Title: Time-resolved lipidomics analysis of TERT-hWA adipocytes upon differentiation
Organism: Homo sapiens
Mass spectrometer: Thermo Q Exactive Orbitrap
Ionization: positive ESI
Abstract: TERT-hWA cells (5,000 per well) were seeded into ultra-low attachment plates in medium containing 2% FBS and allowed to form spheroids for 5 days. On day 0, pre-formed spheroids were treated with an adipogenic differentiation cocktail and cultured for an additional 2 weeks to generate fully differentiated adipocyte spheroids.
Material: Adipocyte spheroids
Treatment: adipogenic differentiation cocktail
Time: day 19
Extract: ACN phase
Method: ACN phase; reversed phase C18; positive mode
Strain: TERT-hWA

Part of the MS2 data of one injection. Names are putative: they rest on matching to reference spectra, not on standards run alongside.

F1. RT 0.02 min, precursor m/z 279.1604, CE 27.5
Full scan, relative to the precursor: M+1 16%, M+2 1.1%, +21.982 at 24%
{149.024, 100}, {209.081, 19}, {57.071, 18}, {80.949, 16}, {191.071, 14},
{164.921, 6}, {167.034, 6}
C16H23O4+; most likely C16H22O4 as [M+H]+. No structure assigned. Likely class: Benzene and substituted derivatives. Confidence 0.95.
Chance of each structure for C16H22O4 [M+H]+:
- 2-O-pentan-2-yl 1-O-propyl benzene-1,2-dicarboxylate, CCCOC(=O)c1ccccc1C(=O)OC(C)CCC, p=0.06
- Dibutyl phthalate, CCCCOC(=O)c1ccccc1C(=O)OCCCC, p=0.04
- Diisobutyl phthalate, CC(C)COC(=O)c1ccccc1C(=O)OCC(C)C, p=0.03
- none of these, p=0.87

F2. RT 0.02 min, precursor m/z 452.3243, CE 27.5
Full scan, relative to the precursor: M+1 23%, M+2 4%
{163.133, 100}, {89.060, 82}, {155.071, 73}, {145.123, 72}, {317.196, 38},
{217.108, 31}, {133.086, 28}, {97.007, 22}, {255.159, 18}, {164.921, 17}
Bis[2-(2-butoxyethoxy)ethyl] hexandioate, CCCCOCCOCCOC(=O)CCCCC(=O)OCCOCCOCCCC or a close isomer (C22H42O8, [M+NH4]+). Confidence 0.90.
Chance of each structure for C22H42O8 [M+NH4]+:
- Bis[2-(2-butoxyethoxy)ethyl] hexandioate, CCCCOCCOCCOC(=O)CCCCC(=O)OCCOCCOCCCC, p=0.39
- none of these, p=0.61

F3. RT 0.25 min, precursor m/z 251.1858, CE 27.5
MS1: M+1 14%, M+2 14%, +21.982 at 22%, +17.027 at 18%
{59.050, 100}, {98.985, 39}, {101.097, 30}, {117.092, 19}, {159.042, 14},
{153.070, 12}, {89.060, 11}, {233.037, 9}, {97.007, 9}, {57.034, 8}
C12H27O5+; most likely C12H26O5 as [M+H]+. No structure assigned. Likely class: Organooxygen compounds. Confidence 0.97.
Chance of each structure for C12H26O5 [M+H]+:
- Tetrapropylene glycol, CC(O)COC(C)COC(C)COC(C)CO, p=0.31
- 1-[2-[2-(2-hydroxypropoxy)propoxy]propoxy]propan-2-ol, CC(O)COCC(C)OCC(C)OCC(C)O, p=0.06
- 3-[3-[3-(3-hydroxypropoxy)propoxy]propoxy]propan-1-ol, OCCCOCCCOCCCOCCCO, p=0.05
- CC(O)COC(C)COCC(C)OCC(C)O, p=0.03
- none of these, p=0.55

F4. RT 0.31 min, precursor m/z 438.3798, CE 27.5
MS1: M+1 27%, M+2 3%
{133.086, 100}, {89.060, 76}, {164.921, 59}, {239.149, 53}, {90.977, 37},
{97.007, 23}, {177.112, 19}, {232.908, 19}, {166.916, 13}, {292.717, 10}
C23H52NO6+; most likely C23H48O6 as [M+NH4]+. No structure assigned. Likely class: Organooxygen compounds. Confidence 0.93.
Chance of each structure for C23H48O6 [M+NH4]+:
- 2-[2-[2-[2-(2-tridecoxyethoxy)ethoxy]ethoxy]ethoxy]ethanol, CCCCCCCCCCCCCOCCOCCOCCOCCOCCO, p=0.31
- CCCCCCCCCCCC(C)OCCOCCOCCOCCOCCO (in silico), p=0.05
- none of these, p=0.64

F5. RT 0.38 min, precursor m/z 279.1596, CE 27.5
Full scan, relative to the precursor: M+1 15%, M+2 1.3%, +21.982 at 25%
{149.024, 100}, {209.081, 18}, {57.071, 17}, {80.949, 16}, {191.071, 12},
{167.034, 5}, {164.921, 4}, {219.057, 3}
C16H23O4+; most likely C16H22O4 as [M+H]+. No structure assigned. Likely class: Benzene and substituted derivatives. Confidence 0.95.
Chance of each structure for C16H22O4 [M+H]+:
- 2-O-pentan-2-yl 1-O-propyl benzene-1,2-dicarboxylate, CCCOC(=O)c1ccccc1C(=O)OC(C)CCC, p=0.06
- Dibutyl phthalate, CCCCOC(=O)c1ccccc1C(=O)OCCCC, p=0.04
- Diisobutyl phthalate, CC(C)COC(=O)c1ccccc1C(=O)OCC(C)C, p=0.03
- none of these, p=0.87

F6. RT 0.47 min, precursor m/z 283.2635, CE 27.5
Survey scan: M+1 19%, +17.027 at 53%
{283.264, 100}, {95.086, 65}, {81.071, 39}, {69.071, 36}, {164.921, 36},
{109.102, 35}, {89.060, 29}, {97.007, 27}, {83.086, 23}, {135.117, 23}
C18H35O2+; most likely C18H34O2 as [M+H]+. No structure assigned. Confidence 0.91.

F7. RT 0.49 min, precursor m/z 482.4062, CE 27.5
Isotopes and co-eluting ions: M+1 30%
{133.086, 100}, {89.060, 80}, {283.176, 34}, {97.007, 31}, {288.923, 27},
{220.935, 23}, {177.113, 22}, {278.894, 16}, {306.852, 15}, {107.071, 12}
C25H56NO7+; most likely C25H52O7 as [M+NH4]+. No structure assigned. Likely class: Organooxygen compounds. Confidence 0.94.
Chance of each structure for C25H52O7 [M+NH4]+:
- CCCCCCCCCCCCCOCCOCCOCCOCCOCCOCCO, p=0.29
- CC(C)CCCCCCCCCCOCCOCCOCCOCCOCCOCCO, p=0.04
- CCCCCCCCCCCC(C)OCCOCCOCCOCCOCCOCCO (in silico), p=0.04
- none of these, p=0.63

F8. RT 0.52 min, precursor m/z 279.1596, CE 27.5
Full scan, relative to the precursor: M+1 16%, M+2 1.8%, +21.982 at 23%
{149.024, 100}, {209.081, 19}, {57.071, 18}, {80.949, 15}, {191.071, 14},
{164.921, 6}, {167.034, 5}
C16H23O4+; most likely C16H22O4 as [M+H]+. No structure assigned. Likely class: Benzene and substituted derivatives. Confidence 0.95.
Chance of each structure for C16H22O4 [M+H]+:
- 2-O-pentan-2-yl 1-O-propyl benzene-1,2-dicarboxylate, CCCOC(=O)c1ccccc1C(=O)OC(C)CCC, p=0.06
- Dibutyl phthalate, CCCCOC(=O)c1ccccc1C(=O)OCCCC, p=0.04
- Diisobutyl phthalate, CC(C)COC(=O)c1ccccc1C(=O)OCC(C)C, p=0.03
- none of these, p=0.87

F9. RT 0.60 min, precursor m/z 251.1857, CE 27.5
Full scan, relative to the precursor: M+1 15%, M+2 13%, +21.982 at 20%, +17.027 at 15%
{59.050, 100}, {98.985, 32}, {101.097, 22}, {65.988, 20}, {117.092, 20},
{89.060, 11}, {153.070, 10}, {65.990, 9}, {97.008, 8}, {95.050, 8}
C12H27O5+; most likely C12H26O5 as [M+H]+. No structure assigned. Likely class: Organooxygen compounds. Confidence 0.96.
Chance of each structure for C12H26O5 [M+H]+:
- Tetrapropylene glycol, CC(O)COC(C)COC(C)COC(C)CO, p=0.31
- 1-[2-[2-(2-hydroxypropoxy)propoxy]propoxy]propan-2-ol, CC(O)COCC(C)OCC(C)OCC(C)O, p=0.06
- 3-[3-[3-(3-hydroxypropoxy)propoxy]propoxy]propan-1-ol, OCCCOCCCOCCCOCCCO, p=0.05
- CC(O)COC(C)COCC(C)OCC(C)O, p=0.03
- none of these, p=0.55

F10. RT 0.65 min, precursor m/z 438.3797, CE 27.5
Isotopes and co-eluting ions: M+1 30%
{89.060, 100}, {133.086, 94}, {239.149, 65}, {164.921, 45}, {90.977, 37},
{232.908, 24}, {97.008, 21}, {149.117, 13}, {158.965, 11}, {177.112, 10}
C23H52NO6+; most likely C23H48O6 as [M+NH4]+. No structure assigned. Likely class: Organooxygen compounds. Confidence 0.93.
Chance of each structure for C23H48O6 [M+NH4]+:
- 2-[2-[2-[2-(2-tridecoxyethoxy)ethoxy]ethoxy]ethoxy]ethanol, CCCCCCCCCCCCCOCCOCCOCCOCCOCCO, p=0.31
- CCCCCCCCCCCC(C)OCCOCCOCCOCCOCCO (in silico), p=0.05
- none of these, p=0.64

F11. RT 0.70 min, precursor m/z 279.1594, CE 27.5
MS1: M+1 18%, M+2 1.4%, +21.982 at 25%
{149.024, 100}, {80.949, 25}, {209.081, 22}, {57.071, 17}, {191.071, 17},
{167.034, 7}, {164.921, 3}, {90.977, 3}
C16H23O4+; most likely C16H22O4 as [M+H]+. No structure assigned. Likely class: Benzene and substituted derivatives. Confidence 0.94.
Chance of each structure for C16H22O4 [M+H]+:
- 2-O-pentan-2-yl 1-O-propyl benzene-1,2-dicarboxylate, CCCOC(=O)c1ccccc1C(=O)OC(C)CCC, p=0.05
- Dibutyl phthalate, CCCCOC(=O)c1ccccc1C(=O)OCCCC, p=0.04
- Diisobutyl phthalate, CC(C)COC(=O)c1ccccc1C(=O)OCC(C)C, p=0.03
- none of these, p=0.88

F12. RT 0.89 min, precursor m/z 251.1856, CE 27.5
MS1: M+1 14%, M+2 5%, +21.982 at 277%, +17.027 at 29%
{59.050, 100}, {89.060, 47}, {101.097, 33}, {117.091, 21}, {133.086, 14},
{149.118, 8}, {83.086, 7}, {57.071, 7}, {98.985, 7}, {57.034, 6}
C12H27O5+; most likely C12H26O5 as [M+H]+. No structure assigned. Confidence 0.95.

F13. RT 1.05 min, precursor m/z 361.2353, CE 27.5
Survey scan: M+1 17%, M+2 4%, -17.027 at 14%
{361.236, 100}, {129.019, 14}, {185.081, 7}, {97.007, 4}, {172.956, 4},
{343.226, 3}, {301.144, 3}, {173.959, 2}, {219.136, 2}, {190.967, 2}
Composition C20H34NaO4+; not identified further. Another ion of the same compound would help confirm this. Confidence 0.94.

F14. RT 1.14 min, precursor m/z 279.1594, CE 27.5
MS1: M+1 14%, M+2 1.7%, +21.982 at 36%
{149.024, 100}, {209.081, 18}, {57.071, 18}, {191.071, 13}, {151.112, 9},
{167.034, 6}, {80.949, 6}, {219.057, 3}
C16H23O4+; most likely C16H22O4 as [M+H]+. No structure assigned. Likely class: Benzene and substituted derivatives. Confidence 0.95.
Chance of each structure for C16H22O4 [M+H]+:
- 2-O-pentan-2-yl 1-O-propyl benzene-1,2-dicarboxylate, CCCOC(=O)c1ccccc1C(=O)OC(C)CCC, p=0.06
- Dibutyl phthalate, CCCCOC(=O)c1ccccc1C(=O)OCCCC, p=0.04
- Diisobutyl phthalate, CC(C)COC(=O)c1ccccc1C(=O)OCC(C)C, p=0.03
- none of these, p=0.87

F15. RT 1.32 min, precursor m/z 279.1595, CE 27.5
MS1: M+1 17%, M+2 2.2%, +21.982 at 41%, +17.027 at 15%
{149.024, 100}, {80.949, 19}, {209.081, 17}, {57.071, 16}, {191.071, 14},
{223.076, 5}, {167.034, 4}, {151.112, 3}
C16H23O4+; most likely C16H22O4 as [M+H]+. No structure assigned. Likely class: Benzene and substituted derivatives. Confidence 0.94.
Chance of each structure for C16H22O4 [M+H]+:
- 2-O-pentan-2-yl 1-O-propyl benzene-1,2-dicarboxylate, CCCOC(=O)c1ccccc1C(=O)OC(C)CCC, p=0.05
- Dibutyl phthalate, CCCCOC(=O)c1ccccc1C(=O)OCCCC, p=0.04
- Diisobutyl phthalate, CC(C)COC(=O)c1ccccc1C(=O)OCC(C)C, p=0.03
- none of these, p=0.88

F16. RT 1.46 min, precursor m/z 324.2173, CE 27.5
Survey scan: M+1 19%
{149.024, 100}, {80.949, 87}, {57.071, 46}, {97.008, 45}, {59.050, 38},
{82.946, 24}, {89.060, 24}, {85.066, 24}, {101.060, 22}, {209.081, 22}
Composition C18H30NO4+; not identified further. Confidence 0.93.

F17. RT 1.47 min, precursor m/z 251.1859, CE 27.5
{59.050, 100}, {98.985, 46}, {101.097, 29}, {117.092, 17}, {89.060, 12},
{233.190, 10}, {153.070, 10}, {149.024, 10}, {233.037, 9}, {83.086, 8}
C12H27O5+; most likely C12H26O5 as [M+H]+. No structure assigned. Likely class: Organooxygen compounds. Confidence 0.96.
Chance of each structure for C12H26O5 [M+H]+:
- Tetrapropylene glycol, CC(O)COC(C)COC(C)COC(C)CO, p=0.31
- 1-[2-[2-(2-hydroxypropoxy)propoxy]propoxy]propan-2-ol, CC(O)COCC(C)OCC(C)OCC(C)O, p=0.06
- 3-[3-[3-(3-hydroxypropoxy)propoxy]propoxy]propan-1-ol, OCCCOCCCOCCCOCCCO, p=0.05
- CC(O)COC(C)COCC(C)OCC(C)O, p=0.03
- none of these, p=0.55

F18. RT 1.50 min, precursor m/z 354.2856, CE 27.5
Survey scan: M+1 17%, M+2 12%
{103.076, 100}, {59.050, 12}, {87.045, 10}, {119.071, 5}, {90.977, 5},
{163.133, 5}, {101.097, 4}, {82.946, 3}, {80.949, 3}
C17H40NO6+; most likely C17H36O6 as [M+NH4]+. No structure assigned. Likely class: Organooxygen compounds. Confidence 0.93.
Chance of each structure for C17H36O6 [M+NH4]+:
- CCCCOCCOCCOCOCCOCCOCCCC, p=0.32
- none of these, p=0.68

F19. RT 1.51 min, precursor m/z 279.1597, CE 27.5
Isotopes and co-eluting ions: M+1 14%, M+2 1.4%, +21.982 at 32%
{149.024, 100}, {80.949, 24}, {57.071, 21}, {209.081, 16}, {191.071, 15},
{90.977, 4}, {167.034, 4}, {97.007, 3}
C16H23O4+; most likely C16H22O4 as [M+H]+. No structure assigned. Likely class: Benzene and substituted derivatives. Confidence 0.95.
Chance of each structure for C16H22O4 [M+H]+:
- 2-O-pentan-2-yl 1-O-propyl benzene-1,2-dicarboxylate, CCCOC(=O)c1ccccc1C(=O)OC(C)CCC, p=0.06
- Dibutyl phthalate, CCCCOC(=O)c1ccccc1C(=O)OCCCC, p=0.04
- Diisobutyl phthalate, CC(C)COC(=O)c1ccccc1C(=O)OCC(C)C, p=0.03
- none of these, p=0.87

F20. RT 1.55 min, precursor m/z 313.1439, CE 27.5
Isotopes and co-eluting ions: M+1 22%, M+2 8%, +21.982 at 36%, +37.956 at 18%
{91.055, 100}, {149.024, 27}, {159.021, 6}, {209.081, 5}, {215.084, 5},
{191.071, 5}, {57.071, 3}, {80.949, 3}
Composition C19H21O4+; not identified further. Likely class: Benzene and substituted derivatives. Possibly formed in the source. Confidence 1.00.

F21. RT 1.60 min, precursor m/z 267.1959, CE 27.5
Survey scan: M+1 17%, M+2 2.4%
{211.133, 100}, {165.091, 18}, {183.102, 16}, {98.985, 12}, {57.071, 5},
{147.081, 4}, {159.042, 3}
Composition C16H27O3+; not identified further. Confidence 0.99.

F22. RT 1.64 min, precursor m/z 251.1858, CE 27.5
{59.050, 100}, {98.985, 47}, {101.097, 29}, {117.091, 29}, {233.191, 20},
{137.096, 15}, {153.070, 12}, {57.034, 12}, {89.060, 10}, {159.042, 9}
C12H27O5+; most likely C12H26O5 as [M+H]+. No structure assigned. Likely class: Organooxygen compounds. Confidence 0.96.
Chance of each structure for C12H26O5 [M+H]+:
- Tetrapropylene glycol, CC(O)COC(C)COC(C)COC(C)CO, p=0.31
- 1-[2-[2-(2-hydroxypropoxy)propoxy]propoxy]propan-2-ol, CC(O)COCC(C)OCC(C)OCC(C)O, p=0.06
- 3-[3-[3-(3-hydroxypropoxy)propoxy]propoxy]propan-1-ol, OCCCOCCCOCCCOCCCO, p=0.05
- CC(O)COC(C)COCC(C)OCC(C)O, p=0.03
- none of these, p=0.55

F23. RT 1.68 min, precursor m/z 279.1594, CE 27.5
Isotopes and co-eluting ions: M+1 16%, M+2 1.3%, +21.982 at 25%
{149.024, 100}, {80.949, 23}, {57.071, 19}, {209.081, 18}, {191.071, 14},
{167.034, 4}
C16H23O4+; most likely C16H22O4 as [M+H]+. No structure assigned. Likely class: Benzene and substituted derivatives. Confidence 0.95.
Chance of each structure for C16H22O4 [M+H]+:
- 2-O-pentan-2-yl 1-O-propyl benzene-1,2-dicarboxylate, CCCOC(=O)c1ccccc1C(=O)OC(C)CCC, p=0.06
- Dibutyl phthalate, CCCCOC(=O)c1ccccc1C(=O)OCCCC, p=0.04
- Diisobutyl phthalate, CC(C)COC(=O)c1ccccc1C(=O)OCC(C)C, p=0.03
- none of these, p=0.87

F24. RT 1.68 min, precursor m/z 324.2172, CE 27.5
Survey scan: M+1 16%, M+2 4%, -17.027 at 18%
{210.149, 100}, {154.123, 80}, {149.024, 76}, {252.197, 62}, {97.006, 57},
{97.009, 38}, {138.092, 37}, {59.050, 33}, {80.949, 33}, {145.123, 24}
Composition C18H30NO4+; not identified further. Confidence 0.97.
Chance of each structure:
- Dipentyl phthalate, CCCCCOC(=O)c1ccccc1C(=O)OCCCCC as [M+NH4]+, p=0.23
- O=C(O)CC1(CNC(=O)OC2C=CCCCCC2)CCCCC1 as [M+H]+ (in silico), p=0.03
- none of these, p=0.74

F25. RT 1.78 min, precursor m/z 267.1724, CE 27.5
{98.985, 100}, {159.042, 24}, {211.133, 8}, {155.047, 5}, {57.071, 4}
Putatively Tributyl phosphate (C12H27O4P, [M+H]+): CCCCOP(=O)(OCCCC)OCCCC. Class: Organic acids and derivatives / Organic phosphoric acids and derivatives.

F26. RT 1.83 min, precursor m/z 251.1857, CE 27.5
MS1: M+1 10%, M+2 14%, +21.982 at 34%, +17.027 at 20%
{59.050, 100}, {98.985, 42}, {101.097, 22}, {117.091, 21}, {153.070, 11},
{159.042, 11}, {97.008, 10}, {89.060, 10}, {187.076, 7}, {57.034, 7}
C12H27O5+; most likely C12H26O5 as [M+H]+. No structure assigned. Likely class: Organooxygen compounds. Confidence 0.96.
Chance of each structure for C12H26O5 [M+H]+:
- Tetrapropylene glycol, CC(O)COC(C)COC(C)COC(C)CO, p=0.31
- 1-[2-[2-(2-hydroxypropoxy)propoxy]propoxy]propan-2-ol, CC(O)COCC(C)OCC(C)OCC(C)O, p=0.06
- 3-[3-[3-(3-hydroxypropoxy)propoxy]propoxy]propan-1-ol, OCCCOCCCOCCCOCCCO, p=0.05
- CC(O)COC(C)COCC(C)OCC(C)O, p=0.03
- none of these, p=0.55

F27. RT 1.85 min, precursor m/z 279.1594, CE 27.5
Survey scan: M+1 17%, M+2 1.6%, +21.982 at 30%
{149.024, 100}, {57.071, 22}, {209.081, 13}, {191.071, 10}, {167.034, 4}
C16H23O4+; most likely C16H22O4 as [M+H]+. No structure assigned. Likely class: Benzene and substituted derivatives. Confidence 0.96.
Chance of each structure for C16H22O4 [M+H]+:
- 2-O-pentan-2-yl 1-O-propyl benzene-1,2-dicarboxylate, CCCOC(=O)c1ccccc1C(=O)OC(C)CCC, p=0.06
- Dibutyl phthalate, CCCCOC(=O)c1ccccc1C(=O)OCCCC, p=0.04
- Diisobutyl phthalate, CC(C)COC(=O)c1ccccc1C(=O)OCC(C)C, p=0.03
- none of these, p=0.87

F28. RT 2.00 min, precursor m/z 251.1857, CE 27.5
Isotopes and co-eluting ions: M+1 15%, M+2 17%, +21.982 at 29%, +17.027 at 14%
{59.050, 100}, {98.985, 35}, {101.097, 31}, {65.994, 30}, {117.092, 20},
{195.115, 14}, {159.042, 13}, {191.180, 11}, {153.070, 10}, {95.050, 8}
C12H27O5+; most likely C12H26O5 as [M+H]+. No structure assigned. Confidence 0.95.
Chance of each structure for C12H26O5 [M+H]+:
- Tetrapropylene glycol, CC(O)COC(C)COC(C)COC(C)CO, p=0.31
- 1-[2-[2-(2-hydroxypropoxy)propoxy]propoxy]propan-2-ol, CC(O)COCC(C)OCC(C)OCC(C)O, p=0.06
- 3-[3-[3-(3-hydroxypropoxy)propoxy]propoxy]propan-1-ol, OCCCOCCCOCCCOCCCO, p=0.05
- CC(O)COC(C)COCC(C)OCC(C)O, p=0.03
- none of these, p=0.55

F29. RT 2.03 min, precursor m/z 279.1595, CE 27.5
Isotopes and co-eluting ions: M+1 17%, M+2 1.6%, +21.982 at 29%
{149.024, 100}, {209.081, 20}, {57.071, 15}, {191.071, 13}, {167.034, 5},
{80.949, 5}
C16H23O4+; most likely C16H22O4 as [M+H]+. No structure assigned. Likely class: Benzene and substituted derivatives. Confidence 0.96.
Chance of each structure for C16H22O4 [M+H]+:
- 2-O-pentan-2-yl 1-O-propyl benzene-1,2-dicarboxylate, CCCOC(=O)c1ccccc1C(=O)OC(C)CCC, p=0.06
- Dibutyl phthalate, CCCCOC(=O)c1ccccc1C(=O)OCCCC, p=0.04
- Diisobutyl phthalate, CC(C)COC(=O)c1ccccc1C(=O)OCC(C)C, p=0.03
- none of these, p=0.87

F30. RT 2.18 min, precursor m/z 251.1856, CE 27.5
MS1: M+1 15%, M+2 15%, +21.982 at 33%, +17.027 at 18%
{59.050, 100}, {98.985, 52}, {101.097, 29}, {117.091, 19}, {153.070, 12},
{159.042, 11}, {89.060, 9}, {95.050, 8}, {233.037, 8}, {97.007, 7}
C12H27O5+; most likely C12H26O5 as [M+H]+. No structure assigned. Likely class: Organooxygen compounds. Confidence 0.98.
Chance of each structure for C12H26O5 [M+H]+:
- Tetrapropylene glycol, CC(O)COC(C)COC(C)COC(C)CO, p=0.31
- 1-[2-[2-(2-hydroxypropoxy)propoxy]propoxy]propan-2-ol, CC(O)COCC(C)OCC(C)OCC(C)O, p=0.06
- 3-[3-[3-(3-hydroxypropoxy)propoxy]propoxy]propan-1-ol, OCCCOCCCOCCCOCCCO, p=0.05
- CC(O)COC(C)COCC(C)OCC(C)O, p=0.03
- none of these, p=0.55

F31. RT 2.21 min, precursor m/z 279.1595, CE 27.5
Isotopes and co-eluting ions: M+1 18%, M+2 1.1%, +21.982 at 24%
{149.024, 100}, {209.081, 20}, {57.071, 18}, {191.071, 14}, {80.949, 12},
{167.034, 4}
C16H23O4+; most likely C16H22O4 as [M+H]+. No structure assigned. Likely class: Benzene and substituted derivatives. Confidence 0.95.
Chance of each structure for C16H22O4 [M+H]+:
- 2-O-pentan-2-yl 1-O-propyl benzene-1,2-dicarboxylate, CCCOC(=O)c1ccccc1C(=O)OC(C)CCC, p=0.06
- Dibutyl phthalate, CCCCOC(=O)c1ccccc1C(=O)OCCCC, p=0.04
- Diisobutyl phthalate, CC(C)COC(=O)c1ccccc1C(=O)OCC(C)C, p=0.03
- none of these, p=0.87

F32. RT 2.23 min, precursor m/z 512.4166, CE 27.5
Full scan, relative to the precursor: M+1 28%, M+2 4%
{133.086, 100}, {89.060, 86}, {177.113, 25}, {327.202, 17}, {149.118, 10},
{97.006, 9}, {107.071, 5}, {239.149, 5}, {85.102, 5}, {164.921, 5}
C26H58NO8+; most likely C26H54O8 as [M+NH4]+. No structure assigned. Likely class: Organooxygen compounds. Confidence 0.94.
Chance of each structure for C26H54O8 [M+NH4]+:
- Dodecylheptaglycol, CCCCCCCCCCCCOCCOCCOCCOCCOCCOCCOCCO, p=0.32
- CCCCCCCCCCC(C)OCCOCCOCCOCCOCCOCCOCCO (in silico), p=0.04
- none of these, p=0.64

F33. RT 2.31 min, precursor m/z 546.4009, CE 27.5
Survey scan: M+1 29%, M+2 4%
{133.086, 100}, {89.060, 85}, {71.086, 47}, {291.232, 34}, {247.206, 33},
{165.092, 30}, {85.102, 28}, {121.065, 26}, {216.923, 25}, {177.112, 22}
C29H56NO8+; most likely C29H52O8 as [M+NH4]+. No structure assigned. Likely class: Phenol ethers. Confidence 0.95.
Chance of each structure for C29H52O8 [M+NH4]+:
- CCCCCCCCCc1ccc(OCCOCCOCCOCCOCCOCCOCCO)cc1, p=0.49
- CCCCCCC(C)(C)c1ccc(OCCOCCOCCOCCOCCOCCOCCO)cc1, p=0.06
- CCC(C)CCC(CC)c1ccc(OCCOCCOCCOCCOCCOCCOCCO)cc1, p=0.05
- CC(C)CCCCCCc1ccc(OCCOCCOCCOCCOCCOCCOCCO)cc1, p=0.03
- none of these, p=0.37

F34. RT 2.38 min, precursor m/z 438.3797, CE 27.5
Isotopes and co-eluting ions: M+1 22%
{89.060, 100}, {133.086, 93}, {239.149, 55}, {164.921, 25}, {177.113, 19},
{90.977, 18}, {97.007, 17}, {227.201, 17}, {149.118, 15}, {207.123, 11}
C23H52NO6+; most likely C23H48O6 as [M+NH4]+. No structure assigned. Likely class: Organooxygen compounds. Confidence 0.92.
Chance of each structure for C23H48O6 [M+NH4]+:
- 2-[2-[2-[2-(2-tridecoxyethoxy)ethoxy]ethoxy]ethoxy]ethanol, CCCCCCCCCCCCCOCCOCCOCCOCCOCCO, p=0.31
- CCCCCCCCCCCC(C)OCCOCCOCCOCCOCCO (in silico), p=0.05
- none of these, p=0.64

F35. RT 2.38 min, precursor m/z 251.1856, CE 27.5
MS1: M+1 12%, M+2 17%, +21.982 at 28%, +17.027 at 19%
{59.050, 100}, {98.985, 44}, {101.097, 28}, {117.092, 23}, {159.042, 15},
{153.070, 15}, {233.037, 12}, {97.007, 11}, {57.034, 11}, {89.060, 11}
C12H27O5+; most likely C12H26O5 as [M+H]+. No structure assigned. Likely class: Organooxygen compounds. Confidence 0.97.
Chance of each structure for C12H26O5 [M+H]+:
- Tetrapropylene glycol, CC(O)COC(C)COC(C)COC(C)CO, p=0.31
- 1-[2-[2-(2-hydroxypropoxy)propoxy]propoxy]propan-2-ol, CC(O)COCC(C)OCC(C)OCC(C)O, p=0.06
- 3-[3-[3-(3-hydroxypropoxy)propoxy]propoxy]propan-1-ol, OCCCOCCCOCCCOCCCO, p=0.05
- CC(O)COC(C)COCC(C)OCC(C)O, p=0.03
- none of these, p=0.55

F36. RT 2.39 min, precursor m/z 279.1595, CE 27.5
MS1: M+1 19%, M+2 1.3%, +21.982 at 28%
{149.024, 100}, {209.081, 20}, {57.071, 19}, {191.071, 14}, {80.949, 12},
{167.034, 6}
C16H23O4+; most likely C16H22O4 as [M+H]+. No structure assigned. Likely class: Benzene and substituted derivatives. Confidence 0.95.
Chance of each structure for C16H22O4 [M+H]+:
- 2-O-pentan-2-yl 1-O-propyl benzene-1,2-dicarboxylate, CCCOC(=O)c1ccccc1C(=O)OC(C)CCC, p=0.06
- Dibutyl phthalate, CCCCOC(=O)c1ccccc1C(=O)OCCCC, p=0.04
- Diisobutyl phthalate, CC(C)COC(=O)c1ccccc1C(=O)OCC(C)C, p=0.03
- none of these, p=0.87

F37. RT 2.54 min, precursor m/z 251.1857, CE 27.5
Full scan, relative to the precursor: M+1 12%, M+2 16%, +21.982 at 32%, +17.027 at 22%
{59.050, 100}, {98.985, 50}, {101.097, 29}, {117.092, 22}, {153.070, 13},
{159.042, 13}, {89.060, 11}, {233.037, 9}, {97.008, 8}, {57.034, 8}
C12H27O5+; most likely C12H26O5 as [M+H]+. No structure assigned. Likely class: Organooxygen compounds. Confidence 0.98.
Chance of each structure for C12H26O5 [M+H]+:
- Tetrapropylene glycol, CC(O)COC(C)COC(C)COC(C)CO, p=0.31
- 1-[2-[2-(2-hydroxypropoxy)propoxy]propoxy]propan-2-ol, CC(O)COCC(C)OCC(C)OCC(C)O, p=0.06
- 3-[3-[3-(3-hydroxypropoxy)propoxy]propoxy]propan-1-ol, OCCCOCCCOCCCOCCCO, p=0.05
- CC(O)COC(C)COCC(C)OCC(C)O, p=0.03
- none of these, p=0.55

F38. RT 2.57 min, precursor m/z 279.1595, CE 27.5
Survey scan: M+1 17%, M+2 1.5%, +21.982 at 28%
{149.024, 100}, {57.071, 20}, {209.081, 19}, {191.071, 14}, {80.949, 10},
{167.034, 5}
C16H23O4+; most likely C16H22O4 as [M+H]+. No structure assigned. Likely class: Benzene and substituted derivatives. Confidence 0.95.
Chance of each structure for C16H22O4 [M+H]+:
- 2-O-pentan-2-yl 1-O-propyl benzene-1,2-dicarboxylate, CCCOC(=O)c1ccccc1C(=O)OC(C)CCC, p=0.06
- Dibutyl phthalate, CCCCOC(=O)c1ccccc1C(=O)OCCCC, p=0.04
- Diisobutyl phthalate, CC(C)COC(=O)c1ccccc1C(=O)OCC(C)C, p=0.03
- none of these, p=0.87
